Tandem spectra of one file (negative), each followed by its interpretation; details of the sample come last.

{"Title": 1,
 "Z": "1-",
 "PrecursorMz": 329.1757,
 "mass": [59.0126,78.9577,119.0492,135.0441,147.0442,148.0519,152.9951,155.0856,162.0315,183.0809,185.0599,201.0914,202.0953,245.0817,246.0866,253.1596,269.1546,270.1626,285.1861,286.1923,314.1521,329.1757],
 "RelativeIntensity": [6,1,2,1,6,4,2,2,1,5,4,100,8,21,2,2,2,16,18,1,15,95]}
C20H25O4-; most likely C20H26O4 as [M-H]-. No structure assigned. CE 27.5.
Peaks:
  183.0809 C13H11O-
  201.0914 C13H13O2-
  245.0817 C14H13O4-
  270.1626 C18H22O2-•
  285.1861 C19H25O2-
  314.1521 C19H22O4-•
  329.1757 precursor
Chance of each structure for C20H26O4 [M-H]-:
  COc1cc(C=CC(=O)O)cc(CC=C(C)CCC=C(C)C)c1O (in silico) (14%)
  COc1cc(C=C(CC=C(C)CCC=C(C)C)C(=O)O)ccc1O (5%)
  something else (81%)

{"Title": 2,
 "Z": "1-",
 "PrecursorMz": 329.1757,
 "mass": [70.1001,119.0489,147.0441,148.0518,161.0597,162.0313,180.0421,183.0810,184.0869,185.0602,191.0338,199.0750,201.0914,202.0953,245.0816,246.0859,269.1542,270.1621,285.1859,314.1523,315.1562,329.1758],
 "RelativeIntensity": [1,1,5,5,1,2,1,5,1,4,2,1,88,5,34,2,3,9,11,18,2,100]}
C20H25O4-; most likely C20H26O4 as [M-H]-. No structure assigned. CE 27.5.
Peaks:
  183.0810 C13H11O-
  185.0602 C12H9O2-
  201.0914 C13H13O2-
  245.0816 C14H13O4-
  285.1859 C19H25O2-
  314.1523 C19H22O4-•
  329.1758 precursor
Chance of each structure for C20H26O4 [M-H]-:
  COc1cc(C=CC(=O)O)cc(CC=C(C)CCC=C(C)C)c1O (in silico) (14%)
  COc1cc(C=C(CC=C(C)CCC=C(C)C)C(=O)O)ccc1O (5%)
  something else (81%)

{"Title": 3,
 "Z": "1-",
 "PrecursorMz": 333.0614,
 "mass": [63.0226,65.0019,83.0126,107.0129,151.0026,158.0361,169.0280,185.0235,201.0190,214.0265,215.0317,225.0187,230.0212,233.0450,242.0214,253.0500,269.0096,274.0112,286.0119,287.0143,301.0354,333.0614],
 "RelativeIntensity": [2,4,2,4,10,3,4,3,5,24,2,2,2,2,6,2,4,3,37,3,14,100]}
Ion formula C16H13O8-; adduct and structure open. CE 27.5.
Peaks:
  233.0450 C12H9O5-
  253.0500 C15H9O4-
  301.0354 C15H9O7-
  333.0614 precursor

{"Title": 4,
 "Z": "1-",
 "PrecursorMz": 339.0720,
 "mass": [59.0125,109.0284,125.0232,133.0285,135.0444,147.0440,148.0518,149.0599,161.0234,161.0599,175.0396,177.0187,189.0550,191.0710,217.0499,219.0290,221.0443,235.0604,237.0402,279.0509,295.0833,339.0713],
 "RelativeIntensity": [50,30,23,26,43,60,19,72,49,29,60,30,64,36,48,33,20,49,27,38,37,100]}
Ion formula C15H15O9-; adduct and structure open. CE 27.5.
Peaks:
  135.0444 C8H7O2-
  149.0599 C9H9O2-
  161.0599 C10H9O2-
  175.0396 C10H7O3-
  177.0187 C9H5O4-
  189.0550 C11H9O3-
  191.0710 C11H11O3-
  217.0499 C12H9O4-
  235.0604 C12H11O5-
  237.0402 C11H9O6-
  279.0509 C13H11O7-
  295.0833 C14H15O7-
  339.0713 precursor

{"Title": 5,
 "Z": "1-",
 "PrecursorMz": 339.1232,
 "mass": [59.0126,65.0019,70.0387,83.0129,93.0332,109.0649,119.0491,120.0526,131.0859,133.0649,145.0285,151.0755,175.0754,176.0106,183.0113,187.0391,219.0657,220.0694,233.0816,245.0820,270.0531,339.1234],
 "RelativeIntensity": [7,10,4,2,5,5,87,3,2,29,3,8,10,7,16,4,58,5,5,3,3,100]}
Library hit: 8-Prenylnaringenin; C20H20O5; [M-H]-; c1(O)ccc(C2CC(=O)c3c(O)cc(O)c(CC=C(C)C)c3O2)cc1. Alternative with the same formula: Desmethylxanthohumol (CC(C)=CCc1c(O)cc(O)c(C(=O)C=Cc2ccc(O)cc2)c1O). CE 27.5.
Peaks:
  131.0859 C10H11-
  219.0657 C12H11O4-
  233.0816 C13H13O4-
  245.0820 C14H13O4-
  339.1234 precursor

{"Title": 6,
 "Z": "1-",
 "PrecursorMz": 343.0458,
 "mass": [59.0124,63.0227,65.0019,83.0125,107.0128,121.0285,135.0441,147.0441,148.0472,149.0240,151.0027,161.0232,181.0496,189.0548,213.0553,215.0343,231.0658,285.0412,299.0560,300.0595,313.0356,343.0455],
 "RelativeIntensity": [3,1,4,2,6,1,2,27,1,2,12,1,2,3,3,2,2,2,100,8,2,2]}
C17H11O8-; most likely C17H12O8 as [M-H]-. No structure assigned. CE 27.5.
Peaks:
  299.0560 C16H11O6-
  343.0455 precursor
Chance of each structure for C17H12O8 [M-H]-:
  probicromil, CCCc1c2oc(C(=O)O)cc(=O)c2cc2c(=O)cc(C(=O)O)oc12 (34%)
  O=C(O)Cc1c(-c2cc(=O)c3c(O)cc(O)cc3o2)ccc(O)c1O (7%)
  something else (59%)

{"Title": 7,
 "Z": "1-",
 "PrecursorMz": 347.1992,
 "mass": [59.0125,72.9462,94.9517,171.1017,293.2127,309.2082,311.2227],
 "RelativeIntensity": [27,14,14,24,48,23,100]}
Ion formula C18H32ClO4-; adduct and structure open. CE 27.5.
Peaks:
  293.2127 C18H29O3-
  311.2227 C18H31O4-

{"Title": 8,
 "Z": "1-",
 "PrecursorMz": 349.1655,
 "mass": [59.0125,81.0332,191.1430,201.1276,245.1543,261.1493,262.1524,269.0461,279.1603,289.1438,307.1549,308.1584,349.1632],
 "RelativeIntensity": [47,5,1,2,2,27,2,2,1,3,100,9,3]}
C19H25O6-; most likely C19H26O6 as [M-H]-. No structure assigned. CE 27.5.
Peaks:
  261.1493 C16H21O3-
  307.1549 C17H23O5-
  349.1632 precursor

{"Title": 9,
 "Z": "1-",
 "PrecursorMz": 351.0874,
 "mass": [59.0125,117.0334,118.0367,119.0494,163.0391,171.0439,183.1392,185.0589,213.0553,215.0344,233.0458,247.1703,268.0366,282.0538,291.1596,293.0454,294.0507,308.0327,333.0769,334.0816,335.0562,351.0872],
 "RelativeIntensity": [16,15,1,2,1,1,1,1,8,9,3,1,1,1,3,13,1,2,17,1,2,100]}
Ion formula C20H15O6-; adduct and structure open. CE 27.5.
Peaks:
  119.0494 C8H7O-
  213.0553 C13H9O3-
  215.0344 C12H7O4-
  233.0458 C12H9O5-
  293.0454 C17H9O5-
  333.0769 C20H13O5-
  335.0562 C19H11O6-
  351.0872 precursor

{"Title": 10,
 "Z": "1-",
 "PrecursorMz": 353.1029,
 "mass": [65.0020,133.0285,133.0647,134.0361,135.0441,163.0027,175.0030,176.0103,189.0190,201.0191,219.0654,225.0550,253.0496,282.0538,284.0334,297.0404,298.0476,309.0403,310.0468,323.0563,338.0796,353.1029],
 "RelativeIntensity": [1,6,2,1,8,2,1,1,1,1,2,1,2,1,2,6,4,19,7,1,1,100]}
Ion formula C20H17O6-; adduct and structure open. CE 27.5.
Peaks:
  219.0654 C12H11O4-
  225.0550 C14H9O3-
  297.0404 C16H9O6-
  298.0476 C16H10O6-•
  309.0403 C17H9O6-
  323.0563 C18H11O6-
  353.1029 precursor

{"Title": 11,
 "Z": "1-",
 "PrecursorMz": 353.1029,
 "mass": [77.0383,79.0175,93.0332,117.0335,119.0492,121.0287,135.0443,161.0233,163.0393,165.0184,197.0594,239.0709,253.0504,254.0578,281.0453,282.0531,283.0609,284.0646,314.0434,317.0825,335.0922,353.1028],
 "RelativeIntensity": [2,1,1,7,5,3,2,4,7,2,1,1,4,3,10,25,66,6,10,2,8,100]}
Ion formula C20H17O6-; adduct and structure open. CE 27.5.
Peaks:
  163.0393 C9H7O3-
  253.0504 C15H9O4-
  281.0453 C16H9O5-
  282.0531 C16H10O5-•
  283.0609 C16H11O5-
  335.0922 C20H15O5-
  353.1028 precursor

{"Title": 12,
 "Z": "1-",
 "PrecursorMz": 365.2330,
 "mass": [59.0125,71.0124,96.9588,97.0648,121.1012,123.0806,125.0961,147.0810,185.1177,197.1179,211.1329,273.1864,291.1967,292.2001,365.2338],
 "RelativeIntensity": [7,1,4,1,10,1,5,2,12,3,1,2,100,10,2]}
Ion formula C21H33O5-; adduct and structure open. CE 27.5.
Peaks:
  185.1177 C10H17O3-
  291.1967 C18H27O3-
  365.2338 precursor

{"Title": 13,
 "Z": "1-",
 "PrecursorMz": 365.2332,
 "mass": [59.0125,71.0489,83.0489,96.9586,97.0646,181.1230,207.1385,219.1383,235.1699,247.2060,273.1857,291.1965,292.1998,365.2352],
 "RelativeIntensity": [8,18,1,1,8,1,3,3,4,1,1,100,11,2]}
Ion formula C21H33O5-; adduct and structure open. CE 27.5.
Peaks:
  291.1965 C18H27O3-
  365.2352 precursor

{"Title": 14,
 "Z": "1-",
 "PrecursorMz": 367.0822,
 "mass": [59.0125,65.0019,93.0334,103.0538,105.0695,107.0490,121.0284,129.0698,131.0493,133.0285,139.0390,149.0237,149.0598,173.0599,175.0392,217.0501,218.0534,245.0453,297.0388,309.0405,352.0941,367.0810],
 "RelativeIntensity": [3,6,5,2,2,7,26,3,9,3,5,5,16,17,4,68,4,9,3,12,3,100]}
C20H15O7-; most likely C20H16O7 as [M-H]-. No structure assigned. CE 27.5.
Peaks:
  149.0237 C8H5O3-
  175.0392 C10H7O3-
  217.0501 C12H9O4-
  245.0453 C13H9O5-
  309.0405 C17H9O6-
  367.0810 precursor
Chance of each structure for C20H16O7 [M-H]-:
  velloquercetin, C=C(C)C1Cc2c(cc3oc(-c4ccc(O)c(O)c4)c(O)c(=O)c3c2O)O1 (39%)
  Aptosimone, O=C1OC(c2ccc3c(c2)OCO3)C2COC(c3ccc4c(c3)OCO4)C12 (8%)
  something else (53%)

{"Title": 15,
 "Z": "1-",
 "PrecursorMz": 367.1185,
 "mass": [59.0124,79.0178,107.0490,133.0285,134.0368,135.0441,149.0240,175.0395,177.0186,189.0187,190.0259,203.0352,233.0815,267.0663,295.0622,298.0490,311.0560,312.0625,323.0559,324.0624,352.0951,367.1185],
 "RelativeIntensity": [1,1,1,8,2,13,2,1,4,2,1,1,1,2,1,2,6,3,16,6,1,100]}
C21H19O6-; most likely C21H20O6 as [M-H]-. No structure assigned. CE 27.5.
Peaks:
  134.0368 C8H6O2-•
  149.0240 C8H5O3-
  175.0395 C10H7O3-
  177.0186 C9H5O4-
  203.0352 C11H7O4-
  233.0815 C13H13O4-
  267.0663 C16H11O4-
  295.0622 C17H11O5-
  311.0560 C17H11O6-
  323.0559 C18H11O6-
  367.1185 precursor

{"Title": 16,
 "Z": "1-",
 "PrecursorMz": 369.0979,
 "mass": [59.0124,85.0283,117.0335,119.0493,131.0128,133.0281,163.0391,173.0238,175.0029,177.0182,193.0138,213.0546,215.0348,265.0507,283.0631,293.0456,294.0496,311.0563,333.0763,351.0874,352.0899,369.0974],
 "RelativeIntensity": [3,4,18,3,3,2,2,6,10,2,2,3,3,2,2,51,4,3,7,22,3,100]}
Ion formula C20H17O7-; adduct and structure open. CE 27.5.
Peaks:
  193.0138 C9H5O5-
  215.0348 C12H7O4-
  293.0456 C17H9O5-
  311.0563 C17H11O6-
  333.0763 C20H13O5-
  351.0874 C20H15O6-
  369.0974 precursor

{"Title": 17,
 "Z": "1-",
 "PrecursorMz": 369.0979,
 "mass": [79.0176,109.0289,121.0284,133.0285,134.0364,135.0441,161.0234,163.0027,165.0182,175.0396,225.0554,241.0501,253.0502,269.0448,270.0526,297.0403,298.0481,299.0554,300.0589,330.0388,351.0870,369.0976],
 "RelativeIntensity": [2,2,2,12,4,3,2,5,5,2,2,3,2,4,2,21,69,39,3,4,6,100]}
Ion formula C20H17O7-; adduct and structure open. CE 27.5.
Peaks:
  241.0501 C14H9O4-
  269.0448 C15H9O5-
  297.0403 C16H9O6-
  298.0481 C16H10O6-•
  299.0554 C16H11O6-
  351.0870 C20H15O6-
  369.0976 precursor

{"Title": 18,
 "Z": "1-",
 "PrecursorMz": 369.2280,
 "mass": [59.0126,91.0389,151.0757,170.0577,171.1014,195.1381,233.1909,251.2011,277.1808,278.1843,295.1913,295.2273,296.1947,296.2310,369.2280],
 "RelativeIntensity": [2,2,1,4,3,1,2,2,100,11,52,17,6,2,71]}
Ion formula C20H33O6-; adduct and structure open. CE 27.5.
Peaks:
  277.1808 C17H25O3-
  295.1913 C17H27O4-
  295.2273 C18H31O3-
  369.2280 precursor

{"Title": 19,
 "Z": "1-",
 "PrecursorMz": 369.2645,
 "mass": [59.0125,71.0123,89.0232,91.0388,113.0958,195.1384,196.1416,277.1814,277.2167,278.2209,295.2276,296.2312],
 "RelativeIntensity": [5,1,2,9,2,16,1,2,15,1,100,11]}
Ion formula C21H37O5-; adduct and structure open. CE 27.5.
Peaks:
  195.1384 C12H19O2-
  277.2167 C18H29O2-
  295.2276 C18H31O3-

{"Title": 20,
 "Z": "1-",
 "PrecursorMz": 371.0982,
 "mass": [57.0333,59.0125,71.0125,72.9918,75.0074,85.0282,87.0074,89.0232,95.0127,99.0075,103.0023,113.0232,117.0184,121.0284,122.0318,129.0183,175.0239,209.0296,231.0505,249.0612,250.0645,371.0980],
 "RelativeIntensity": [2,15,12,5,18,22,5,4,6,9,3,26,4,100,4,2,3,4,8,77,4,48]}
[M-H]-, C16H20O10, O=C(OCC(O)COC1OC(C(=O)O)C(O)C(O)C1O)c1ccccc1, 6-(3-benzoyloxy-2-hydroxypropoxy)-3,4,5-trihydroxyoxane-2-carboxylic acid [level 2] Stereochemistry is not determined. CE 27.5.
Peaks:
  175.0239 C6H7O6-
  231.0505 C9H11O7-
  249.0612 C9H13O8-
  371.0980 precursor

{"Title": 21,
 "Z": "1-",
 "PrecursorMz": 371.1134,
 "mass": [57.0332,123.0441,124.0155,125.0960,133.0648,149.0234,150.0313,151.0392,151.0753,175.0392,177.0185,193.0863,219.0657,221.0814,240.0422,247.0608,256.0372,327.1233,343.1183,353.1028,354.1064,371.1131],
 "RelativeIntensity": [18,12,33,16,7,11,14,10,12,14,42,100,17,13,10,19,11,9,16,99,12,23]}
Ion formula C20H19O7-; adduct and structure open. Class: Flavonoids. CE 27.5.
Peaks:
  151.0392 C8H7O3-
  175.0392 C10H7O3-
  177.0185 C9H5O4-
  193.0863 C11H13O3-
  219.0657 C12H11O4-
  221.0814 C12H13O4-
  240.0422 C14H8O4-•
  247.0608 C13H11O5-
  256.0372 C14H8O5-•
  327.1233 C19H19O5-
  343.1183 C19H19O6-
  353.1028 C20H17O6-
  371.1131 precursor

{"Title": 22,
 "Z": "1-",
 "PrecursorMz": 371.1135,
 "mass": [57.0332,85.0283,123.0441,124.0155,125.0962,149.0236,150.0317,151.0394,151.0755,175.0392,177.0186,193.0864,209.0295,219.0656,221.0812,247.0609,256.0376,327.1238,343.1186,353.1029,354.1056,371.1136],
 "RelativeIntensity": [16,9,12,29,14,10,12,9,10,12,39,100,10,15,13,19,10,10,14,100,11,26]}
Ion formula C20H19O7-; adduct and structure open. CE 27.5.
Peaks:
  149.0236 C8H5O3-
  150.0317 C8H6O3-•
  151.0394 C8H7O3-
  175.0392 C10H7O3-
  177.0186 C9H5O4-
  193.0864 C11H13O3-
  219.0656 C12H11O4-
  221.0812 C12H13O4-
  247.0609 C13H11O5-
  256.0376 C14H8O5-•
  327.1238 C19H19O5-
  343.1186 C19H19O6-
  353.1029 C20H17O6-
  371.1136 precursor

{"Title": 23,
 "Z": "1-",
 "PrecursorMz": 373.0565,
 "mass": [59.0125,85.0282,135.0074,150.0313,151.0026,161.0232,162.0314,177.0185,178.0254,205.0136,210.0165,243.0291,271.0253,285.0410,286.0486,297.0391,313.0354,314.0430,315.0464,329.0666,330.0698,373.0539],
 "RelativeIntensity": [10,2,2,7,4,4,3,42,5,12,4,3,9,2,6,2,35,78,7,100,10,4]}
Ion formula C18H13O9-; adduct and structure open. CE 27.5.
Peaks:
  177.0185 C9H5O4-
  313.0354 C16H9O7-
  314.0430 C16H10O7-•
  329.0666 C17H13O7-
  373.0539 precursor

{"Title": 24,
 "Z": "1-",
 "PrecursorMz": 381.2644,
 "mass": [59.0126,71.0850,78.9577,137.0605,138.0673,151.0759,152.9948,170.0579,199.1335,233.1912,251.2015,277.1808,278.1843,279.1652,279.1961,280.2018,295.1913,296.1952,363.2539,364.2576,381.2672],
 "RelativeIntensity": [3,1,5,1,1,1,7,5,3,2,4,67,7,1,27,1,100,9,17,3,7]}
C22H37O5-; most likely C22H38O5 as [M-H]-. No structure assigned. CE 27.5.
Peaks:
  277.1808 C17H25O3-
  279.1961 C17H27O3-
  295.1913 C17H27O4-
  363.2539 C22H35O4-
  381.2672 precursor

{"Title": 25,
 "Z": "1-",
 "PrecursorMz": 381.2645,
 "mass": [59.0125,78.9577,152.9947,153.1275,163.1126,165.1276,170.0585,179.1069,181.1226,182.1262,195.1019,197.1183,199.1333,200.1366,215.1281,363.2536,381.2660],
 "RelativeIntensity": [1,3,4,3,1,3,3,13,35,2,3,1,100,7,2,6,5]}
Ion formula C22H37O5-; adduct and structure open. CE 27.5.
Peaks:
  179.1069 C11H15O2-
  181.1226 C11H17O2-
  199.1333 C11H19O3-
  363.2536 C22H35O4-
  381.2660 precursor

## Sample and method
Species named by the depositors: Cyperus rotundus
Instrument: Q Exactive
Title: Reference metabolome of Cyperus rotundus, several tissues, redundant spectra removed
